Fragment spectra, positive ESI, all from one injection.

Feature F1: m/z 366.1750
69.0334; 19 [C4H5O+]
85.0282; 100 [C4H5O2+]
87.0075; 23 [C3H3O3+]
97.0283; 32 [C5H5O2+]
99.0439; 18 [C5H7O2+]
105.0181; 79 [C3H5O4+]
109.0283; 31 [C6H5O2+]
127.0388; 91 [C6H7O3+]
145.0493; 34 [C6H9O4+]
159.0285; 23 [C6H7O5+]
-> Ion C15H28NO9+, likely [M+NH4]+ of C15H24O9; structure open. Estimated probability 1.00. It comes off at 334 s.
Candidates for C15H24O9 [M+NH4]+, with the chance of each: CCC=CCCOC1OC(COC(=O)CC(=O)O)C(O)C(O)C1O (0.43); not listed (0.57)

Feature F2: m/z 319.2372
132.0804; 5 [C9H10N+]
149.1071; 27 [C9H13N2+]
163.0385; 19
164.0701; 3 [C9H10NO2+]
175.0861; 3 [C10H11N2O+]
237.0069; 3
255.1120; 8
256.0949; 4
301.2267; 44 [C19H29N2O+ (H2O lost)]
319.2372; 100 [C19H31N2O2+ precursor]
-> Ion C19H31N2O2+, likely [M+H]+ of C19H30N2O2; structure open. Class: Pyridines and derivatives. Estimated probability 0.98. It comes off at 334 s.

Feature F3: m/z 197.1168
93.0696; 6 [C7H9+]
107.0853; 24 [C8H11+ (C3H6O3 lost)]
133.1009; 21 [C10H13+ (CH2O2 + H2O lost)]
135.1166; 54 [C10H15+ (CH2O3 lost)]
140.0465; 16
151.1109; 4 [C10H15O+ (CH2O2 lost)]
155.0700; 32
161.0956; 24 [C11H13O+ (2 H2O lost)]
179.1063; 100 [C11H15O2+ (H2O lost)]
197.1161; 88 [C11H17O3+ precursor]
-> Level 2: Loliolide | C11H16O3 | [M+H]+ | CC1(C)CC(O)CC2(C)OC(=O)C=C12. It comes off at 332 s.

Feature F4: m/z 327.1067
131.0489; 17 [C9H7O+]
137.0594; 100 [C8H9O2+]
145.0646; 5 [C10H9O+]
161.0593; 2
163.0389; 4 [C9H7O3+]
163.0749; 99 [C10H11O2+]
177.0907; 8 [C11H13O2+]
180.0625; 4
205.0854; 17 [C12H13O3+]
223.0961; 2
-> Ion C15H19O8+, likely [M+H]+ of C15H18O8; structure open. Estimated probability 0.95. It comes off at 331 s.

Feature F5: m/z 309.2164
57.0700; 7 [C4H9+]
127.1114; 4
136.0754; 34 [C8H10NO+]
137.0594; 4 [C8H9O2+]
147.0914; 12 [C9H11N2+]
148.0753; 75 [C9H10NO+]
165.1019; 100 [C9H13N2O+]
183.1125; 7 [C9H15N2O2+]
291.2058; 13 [C17H27N2O2+ (H2O lost)]
309.2165; 9 [C17H29N2O3+ precursor]
-> Ion C17H29N2O3+, likely [M+H]+ of C17H28N2O3; structure open. Estimated probability 0.84. It comes off at 335 s.

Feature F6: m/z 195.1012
89.0595; 9
145.0281; 4
149.0594; 3 [C9H9O2+ (C2H6O lost)]
150.0675; 5 [C9H10O2+•]
154.0862; 4
164.0827; 12 [C10H12O2+•]
165.0545; 10 [C9H9O3+ (C2H6 lost)]
177.0544; 6
180.0777; 36 [C10H12O3+•]
195.1012; 100 [C11H15O3+ precursor]
-> Composition C11H15O3+; not identified further. Estimated probability 1.00. It comes off at 335 s.

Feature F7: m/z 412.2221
72.0807; 37 [C4H10N+]
120.0805; 100 [C8H10N+]
166.0858; 6 [C9H12NO2+]
219.1486; 51 [C13H19N2O+]
247.1435; 2
265.1540; 3
-> Ion C23H30N3O4+, likely [M+H]+ of C23H29N3O4; structure open. Estimated probability 1.00. It comes off at 334 s.
Candidates for C23H29N3O4 [M+H]+, with the chance of each: Val-Phe-Phe, CC(C)C(N)C(=O)NC(Cc1ccccc1)C(=O)NC(Cc1ccccc1)C(=O)O (0.30); Phe-Val-Phe, CC(C)C(NC(=O)C(N)Cc1ccccc1)C(=O)NC(Cc1ccccc1)C(=O)O (0.04); not listed (0.66)

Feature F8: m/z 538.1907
97.0283; 12 [C5H5O2+]
121.0282; 15 [C7H5O2+]
137.0594; 36 [C8H9O2+]
143.0488; 10 [C10H7O+]
175.0750; 100 [C11H11O2+]
199.0749; 11 [C13H11O2+]
203.0698; 66 [C12H11O3+]
221.0803; 47 [C12H13O4+]
245.0803; 8 [C14H13O4+]
365.1223; 8 [C18H21O8+]
-> Ion C25H32NO12+, likely [M+NH4]+ of C25H28O12; structure open. Estimated probability 0.99. It comes off at 335 s.

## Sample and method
Organism: Nicotiana benthamiana
Instrument: Q Exactive
Study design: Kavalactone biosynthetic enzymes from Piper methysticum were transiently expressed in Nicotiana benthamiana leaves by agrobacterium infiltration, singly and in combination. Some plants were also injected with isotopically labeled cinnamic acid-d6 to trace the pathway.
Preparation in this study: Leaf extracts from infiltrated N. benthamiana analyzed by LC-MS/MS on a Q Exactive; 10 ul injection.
Sample metadata: genotype: expressing PmSPS1 and PmSPS2; material: leaf; treatment: no labeled substrate
Project: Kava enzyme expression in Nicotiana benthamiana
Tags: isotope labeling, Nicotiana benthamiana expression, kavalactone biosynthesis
